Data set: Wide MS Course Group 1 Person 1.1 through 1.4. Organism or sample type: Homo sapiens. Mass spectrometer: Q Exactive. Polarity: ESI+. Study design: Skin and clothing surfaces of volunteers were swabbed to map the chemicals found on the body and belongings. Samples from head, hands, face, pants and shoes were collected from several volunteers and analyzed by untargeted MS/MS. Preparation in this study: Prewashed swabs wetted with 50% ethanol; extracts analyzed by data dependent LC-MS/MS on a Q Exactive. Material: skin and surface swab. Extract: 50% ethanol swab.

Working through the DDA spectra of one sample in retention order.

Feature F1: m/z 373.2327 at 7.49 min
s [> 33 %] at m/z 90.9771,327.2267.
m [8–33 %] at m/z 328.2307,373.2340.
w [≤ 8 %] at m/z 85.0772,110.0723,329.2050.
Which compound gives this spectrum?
No confident match or formula.

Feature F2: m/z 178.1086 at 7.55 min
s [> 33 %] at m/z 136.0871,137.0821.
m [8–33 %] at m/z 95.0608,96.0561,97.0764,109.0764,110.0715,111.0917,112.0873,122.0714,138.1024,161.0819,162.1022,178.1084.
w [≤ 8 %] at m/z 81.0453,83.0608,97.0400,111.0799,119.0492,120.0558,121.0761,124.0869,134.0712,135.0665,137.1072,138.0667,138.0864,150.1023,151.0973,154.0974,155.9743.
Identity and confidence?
The ion is C8H12N5+. Confidence 1.00.
Assigned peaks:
  81.0453: C4H5N2+ (C4H7N3 lost)
  83.0608: C4H7N2+ (C4H5N3 lost)
  95.0608: C5H7N2+ (C3H5N3 lost)
  96.0561: C4H6N3+ (C4H6N2 lost)
  97.0764: C5H9N2+ (C3H3N3 lost)
  109.0764: C6H9N2+ (C2H3N3 lost)
  110.0715: C5H8N3+ (C3H4N2 lost)
  111.0917: C6H11N2+ (C2HN3 lost)
  112.0873: C5H10N3+ (C3H2N2 lost)
  120.0558: C6H6N3+ (C2H6N2 lost)
  121.0761: C7H9N2+ (CH3N3 lost)
  122.0714: C6H8N3+ (C2H4N2 lost)
  134.0712: C7H8N3+ (CH4N2 lost)
  136.0871: C7H10N3+ (CH2N2 lost)
  137.0821: C6H9N4+ (C2H3N lost)
  138.1024: C7H12N3+ (CN2 lost)
  161.0819: C8H9N4+ (NH3 lost)
  178.1084: precursor

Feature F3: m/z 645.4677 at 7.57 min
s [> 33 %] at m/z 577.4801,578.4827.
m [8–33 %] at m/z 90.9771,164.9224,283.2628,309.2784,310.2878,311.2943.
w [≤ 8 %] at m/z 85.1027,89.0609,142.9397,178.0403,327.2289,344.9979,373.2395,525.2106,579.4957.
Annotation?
No confident match or formula.

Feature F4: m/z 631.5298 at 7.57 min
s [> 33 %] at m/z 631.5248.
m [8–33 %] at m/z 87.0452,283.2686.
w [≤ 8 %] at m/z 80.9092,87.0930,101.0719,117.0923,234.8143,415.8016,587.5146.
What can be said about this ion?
Unknown.

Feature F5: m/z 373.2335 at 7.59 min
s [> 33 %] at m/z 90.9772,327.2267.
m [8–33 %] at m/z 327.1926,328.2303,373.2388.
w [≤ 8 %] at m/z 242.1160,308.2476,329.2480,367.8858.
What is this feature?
Unassigned.

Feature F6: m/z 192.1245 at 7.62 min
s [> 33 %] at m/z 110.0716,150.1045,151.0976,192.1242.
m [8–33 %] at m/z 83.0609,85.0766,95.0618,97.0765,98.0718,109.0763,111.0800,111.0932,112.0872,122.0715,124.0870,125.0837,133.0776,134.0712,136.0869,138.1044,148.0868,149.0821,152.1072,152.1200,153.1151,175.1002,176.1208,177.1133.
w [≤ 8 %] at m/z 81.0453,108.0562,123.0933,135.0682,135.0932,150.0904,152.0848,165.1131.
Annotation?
The ion is C9H14N5+. Confidence 0.96.
Assigned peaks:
  81.0453: C4H5N2+
  83.0609: C4H7N2+
  85.0766: C4H9N2+
  97.0765: C5H9N2+ (C4H5N3 lost)
  98.0718: C4H8N3+ (C5H6N2 lost)
  108.0562: C5H6N3+ (C4H8N2 lost)
  109.0763: C6H9N2+ (C3H5N3 lost)
  110.0716: C5H8N3+ (C4H6N2 lost)
  112.0872: C5H10N3+ (C4H4N2 lost)
  122.0715: C6H8N3+ (C3H6N2 lost)
  124.0870: C6H10N3+ (C3H4N2 lost)
  134.0712: C7H8N3+ (C2H6N2 lost)
  136.0869: C7H10N3+ (C2H4N2 lost)
  148.0868: C8H10N3+ (CH4N2 lost)
  149.0821: C7H9N4+ (C2H5N lost)
  150.0904: C7H10N4+•
  151.0976: C7H11N4+ (C2H3N lost)
  165.1131: C8H13N4+ (HCN lost)
  192.1242: precursor

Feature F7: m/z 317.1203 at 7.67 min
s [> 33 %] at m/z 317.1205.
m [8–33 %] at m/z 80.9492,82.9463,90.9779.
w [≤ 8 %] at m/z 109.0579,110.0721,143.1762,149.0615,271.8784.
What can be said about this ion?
No confident match or formula.

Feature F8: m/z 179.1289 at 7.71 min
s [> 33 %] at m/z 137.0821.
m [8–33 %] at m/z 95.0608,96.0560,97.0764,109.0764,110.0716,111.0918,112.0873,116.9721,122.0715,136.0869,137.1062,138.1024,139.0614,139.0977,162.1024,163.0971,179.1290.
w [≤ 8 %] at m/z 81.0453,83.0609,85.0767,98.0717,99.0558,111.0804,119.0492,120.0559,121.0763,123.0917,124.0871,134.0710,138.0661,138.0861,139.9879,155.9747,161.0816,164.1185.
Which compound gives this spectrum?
The ion is C9H15N4+. Confidence 0.99.
Assigned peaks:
  81.0453: C4H5N2+ (C5H10N2 lost)
  83.0609: C4H7N2+ (C5H8N2 lost)
  95.0608: C5H7N2+ (C4H8N2 lost)
  96.0560: C4H6N3+ (C5H9N lost)
  97.0764: C5H9N2+ (C4H6N2 lost)
  98.0717: C4H8N3+ (C5H7N lost)
  109.0764: C6H9N2+ (C3H6N2 lost)
  110.0716: C5H8N3+ (C4H7N lost)
  111.0918: C6H11N2+ (C3H4N2 lost)
  112.0873: C5H10N3+ (C4H5N lost)
  120.0559: C6H6N3+ (C3H9N lost)
  121.0763: C7H9N2+ (C2H6N2 lost)
  122.0715: C6H8N3+ (C3H7N lost)
  123.0917: C7H11N2+ (C2H4N2 lost)
  124.0871: C6H10N3+ (C3H5N lost)
  134.0710: C7H8N3+ (C2H7N lost)
  136.0869: C7H10N3+ (C2H5N lost)
  137.0821: C6H9N4+ (C3H6 lost)
  138.1024: C7H12N3+ (C2H3N lost)
  139.0977: C6H11N4+ (C3H4 lost)
  162.1024: C9H12N3+ (NH3 lost)
  163.0971: C8H11N4+ (CH4 lost)
  179.1290: precursor

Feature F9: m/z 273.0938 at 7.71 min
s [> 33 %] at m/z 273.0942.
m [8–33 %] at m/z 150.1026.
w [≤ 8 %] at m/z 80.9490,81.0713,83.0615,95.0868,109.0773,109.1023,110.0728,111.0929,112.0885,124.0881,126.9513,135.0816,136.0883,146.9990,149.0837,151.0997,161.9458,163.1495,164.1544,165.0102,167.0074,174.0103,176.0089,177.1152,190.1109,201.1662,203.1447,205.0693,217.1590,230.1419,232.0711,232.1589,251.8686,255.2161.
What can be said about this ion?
Unknown.

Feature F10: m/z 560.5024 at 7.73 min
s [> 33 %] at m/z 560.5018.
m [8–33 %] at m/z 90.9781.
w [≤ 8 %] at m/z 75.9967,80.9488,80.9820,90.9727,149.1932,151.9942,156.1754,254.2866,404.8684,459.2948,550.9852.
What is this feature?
Unknown.

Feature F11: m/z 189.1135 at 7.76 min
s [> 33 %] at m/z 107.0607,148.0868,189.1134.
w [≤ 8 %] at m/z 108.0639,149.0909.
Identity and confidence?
The ion is C10H13N4+. Confidence 0.99.
Assigned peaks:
  107.0607: C6H7N2+ (C4H6N2 lost)
  148.0868: C8H10N3+ (C2H3N lost)
  189.1134: precursor

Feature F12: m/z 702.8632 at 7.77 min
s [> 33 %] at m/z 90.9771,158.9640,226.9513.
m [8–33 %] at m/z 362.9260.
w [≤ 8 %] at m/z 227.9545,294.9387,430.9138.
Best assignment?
No annotation.
